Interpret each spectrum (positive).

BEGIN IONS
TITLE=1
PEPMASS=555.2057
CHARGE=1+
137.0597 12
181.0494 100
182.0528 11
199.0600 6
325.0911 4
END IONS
Ion C26H35O13+, likely [M+H]+ of C26H34O13; structure open. Likely class: Tannins. It comes off at 2.6 min.
Candidates for C26H34O13 [M+H]+, with the chance of each: COc1cc(C(=O)OCC2OC(Oc3c(OC)cc(CCCO)cc3OC)C(O)C(O)C2O)cc(OC)c1O (in silico) 0.12; none of these 0.88
Peak formulas, by exact mass: 137.0597: C8H9O2+; 181.0494: C9H9O4+; 199.0600: C9H11O5+; 325.0911: C15H17O8+

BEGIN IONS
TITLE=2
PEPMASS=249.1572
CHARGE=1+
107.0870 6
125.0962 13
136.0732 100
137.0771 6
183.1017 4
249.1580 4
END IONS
The ion is C12H22N2NaO2+. It comes off at 1.0 min.
Peak formulas, by exact mass: 136.0732: C6H11NNaO+; 249.1580: C12H22N2NaO2+ precursor

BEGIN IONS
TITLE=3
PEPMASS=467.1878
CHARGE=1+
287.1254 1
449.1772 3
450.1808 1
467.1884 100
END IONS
The ion is C21H32NaO10+. It comes off at 2.1 min.
Peak formulas, by exact mass: 287.1254: C15H20NaO4+; 449.1772: C21H30NaO9+; 467.1884: C21H32NaO10+ precursor

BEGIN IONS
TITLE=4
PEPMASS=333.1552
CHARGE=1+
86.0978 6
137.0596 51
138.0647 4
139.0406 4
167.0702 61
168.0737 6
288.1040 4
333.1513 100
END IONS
Unassigned. It comes off at 1.6 min.

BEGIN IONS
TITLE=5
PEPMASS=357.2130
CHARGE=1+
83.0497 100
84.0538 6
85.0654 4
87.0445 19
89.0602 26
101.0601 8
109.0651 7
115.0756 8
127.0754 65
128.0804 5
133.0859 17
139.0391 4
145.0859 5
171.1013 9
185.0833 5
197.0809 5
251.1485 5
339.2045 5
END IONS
Ion C15H33O9+, likely [M+H]+ of C15H32O9; structure open. It comes off at 1.8 min.
Peak formulas, by exact mass: 83.0497: C5H7O+; 85.0654: C5H9O+; 87.0445: C4H7O2+; 89.0602: C4H9O2+; 101.0601: C5H9O2+; 109.0651: C7H9O+; 115.0756: C6H11O2+; 127.0754: C7H11O2+; 133.0859: C6H13O3+; 139.0391: C7H7O3+; 145.0859: C7H13O3+; 171.1013: C9H15O3+; 251.1485: C11H23O6+

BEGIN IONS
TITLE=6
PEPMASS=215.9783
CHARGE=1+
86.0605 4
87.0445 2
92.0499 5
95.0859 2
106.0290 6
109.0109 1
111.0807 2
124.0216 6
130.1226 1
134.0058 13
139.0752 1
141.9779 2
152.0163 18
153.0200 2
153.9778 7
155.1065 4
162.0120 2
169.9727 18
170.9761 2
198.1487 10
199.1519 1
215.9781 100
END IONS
Level 3: C7H5NO3S2 | [M+H]+ | 2-Benzothiazolesulfonic acid or isomer | O=S(=O)(O)c1nc2ccccc2s1. It comes off at 2.0 min.
Peak formulas, by exact mass: 92.0499: C6H6N+; 106.0290: C6H4NO+; 109.0109: C6H5S+; 124.0216: C6H6NS+; 134.0058: C7H4NS+; 141.9779: C5H4NS2+; 152.0163: C7H6NOS+; 153.9778: C6H4NS2+; 169.9727: C6H4NOS2+; 215.9781: C7H6NO3S2+ precursor

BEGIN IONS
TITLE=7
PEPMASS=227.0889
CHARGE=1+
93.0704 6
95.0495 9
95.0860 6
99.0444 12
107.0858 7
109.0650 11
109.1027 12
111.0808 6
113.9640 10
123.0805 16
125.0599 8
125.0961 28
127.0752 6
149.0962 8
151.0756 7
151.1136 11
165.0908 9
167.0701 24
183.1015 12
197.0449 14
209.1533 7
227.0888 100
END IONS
Ion C9H16NaO5+, likely [M+Na]+ of C9H16O5; structure open. Another ion of the same compound would help confirm this. It comes off at 1.6 min.
Peak formulas, by exact mass: 93.0704: C7H9+; 95.0495: C6H7O+; 95.0860: C7H11+; 99.0444: C5H7O2+; 107.0858: C8H11+; 109.0650: C7H9O+; 111.0808: C7H11O+; 125.0599: C7H9O2+; 127.0752: C7H11O2+; 151.0756: C9H11O2+; 167.0701: C9H11O3+; 227.0888: C9H16NaO5+ precursor

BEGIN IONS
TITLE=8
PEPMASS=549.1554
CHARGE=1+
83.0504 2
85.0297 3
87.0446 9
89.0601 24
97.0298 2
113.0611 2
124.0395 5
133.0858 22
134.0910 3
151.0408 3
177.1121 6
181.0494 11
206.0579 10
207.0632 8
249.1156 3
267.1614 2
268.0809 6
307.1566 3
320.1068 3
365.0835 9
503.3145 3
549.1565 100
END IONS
Ion C24H30NaO13+, likely [M+Na]+ of C24H30O13; structure open. It comes off at 2.4 min.
Candidates for C24H30O13 [M+Na]+, with the chance of each: COc1cc(C(=O)OCC2OC(Oc3c(OC)cc(CO)cc3OC)C(O)C(O)C2O)cc(OC)c1O (in silico) 0.18; COc1cc(C(=O)OCC2OC(Oc3cc(OC)c(OC)c(OC)c3)C(O)C(O)C2O)cc(OC)c1O 0.04; none of these 0.78
Peak formulas, by exact mass: 87.0446: C4H7O2+; 89.0601: C4H9O2+; 133.0858: C6H13O3+; 177.1121: C8H17O4+; 181.0494: C9H9O4+; 206.0579: C11H10O4+•; 207.0632: C9H12NaO4+; 365.0835: C15H18NaO9+; 549.1565: C24H30NaO13+ precursor

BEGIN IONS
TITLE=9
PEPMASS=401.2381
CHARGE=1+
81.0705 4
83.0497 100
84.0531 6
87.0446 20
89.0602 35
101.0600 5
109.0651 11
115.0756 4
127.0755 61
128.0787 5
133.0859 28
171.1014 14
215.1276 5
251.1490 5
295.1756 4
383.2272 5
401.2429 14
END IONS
Ion C17H37O10+, likely [M+H]+ of C17H36O10; structure open. It comes off at 2.0 min.
Peak formulas, by exact mass: 81.0705: C6H9+; 83.0497: C5H7O+; 87.0446: C4H7O2+; 89.0602: C4H9O2+; 101.0600: C5H9O2+; 109.0651: C7H9O+; 115.0756: C6H11O2+; 127.0755: C7H11O2+; 133.0859: C6H13O3+; 171.1014: C9H15O3+; 215.1276: C11H19O4+; 251.1490: C11H23O6+; 295.1756: C13H27O7+; 383.2272: C17H35O9+; 401.2429: C17H37O10+ precursor

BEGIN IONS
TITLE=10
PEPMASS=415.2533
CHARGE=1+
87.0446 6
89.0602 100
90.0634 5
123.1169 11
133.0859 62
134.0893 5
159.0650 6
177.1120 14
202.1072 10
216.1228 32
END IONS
The ion is C18H39O10+. It comes off at 2.2 min.
Peak formulas, by exact mass: 87.0446: C4H7O2+; 89.0602: C4H9O2+; 123.1169: C9H15+; 133.0859: C6H13O3+; 159.0650: C7H11O4+; 177.1120: C8H17O4+

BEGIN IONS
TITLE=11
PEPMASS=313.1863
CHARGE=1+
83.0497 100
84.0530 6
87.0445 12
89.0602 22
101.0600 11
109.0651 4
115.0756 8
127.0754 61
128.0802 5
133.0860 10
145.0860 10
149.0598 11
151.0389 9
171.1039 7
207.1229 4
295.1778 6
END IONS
Ion C13H29O8+, likely [M+H]+ of C13H28O8; structure open. It comes off at 1.4 min.
Candidates for C13H28O8 [M+H]+, with the chance of each: pentaerythritol ethoxylate (3/4 EO/OH), OCCOCC(COCCO)(COCCO)COCCO 0.17; OCCOCCOCC(CO)(COCCO)COCCO 0.05; none of these 0.78
Peak formulas, by exact mass: 83.0497: C5H7O+; 87.0445: C4H7O2+; 89.0602: C4H9O2+; 101.0600: C5H9O2+; 109.0651: C7H9O+; 115.0756: C6H11O2+; 127.0754: C7H11O2+; 133.0860: C6H13O3+; 145.0860: C7H13O3+; 149.0598: C9H9O2+; 151.0389: C8H7O3+; 207.1229: C9H19O5+

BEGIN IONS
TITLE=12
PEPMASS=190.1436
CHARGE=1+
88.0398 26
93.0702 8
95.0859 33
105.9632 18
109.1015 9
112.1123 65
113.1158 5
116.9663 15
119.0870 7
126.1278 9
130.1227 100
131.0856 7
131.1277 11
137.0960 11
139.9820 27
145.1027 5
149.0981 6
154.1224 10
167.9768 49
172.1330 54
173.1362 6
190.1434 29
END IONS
Ion C9H20NO3+, likely [M+H]+ of C9H19NO3; structure open. It comes off at 1.7 min.
Candidates for C9H19NO3 [M+H]+, with the chance of each: CCCCCC(O)C(N)CC(=O)O (in silico) 0.13; none of these 0.87
Peak formulas, by exact mass: 88.0398: C3H6NO2+; 93.0702: C7H9+; 95.0859: C7H11+; 109.1015: C8H13+; 112.1123: C7H14N+; 126.1278: C8H16N+; 130.1227: C7H16NO+; 137.0960: C9H13O+; 154.1224: C9H16NO+; 172.1330: C9H18NO2+; 190.1434: C9H20NO3+ precursor

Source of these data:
Listed for the study as a whole: Homo sapiens, environmental samples
Acquired on: Orbitrap (Q-Exactive)
Preparation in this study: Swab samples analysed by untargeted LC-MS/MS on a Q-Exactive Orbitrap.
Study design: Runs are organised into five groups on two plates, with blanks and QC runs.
Material: swab
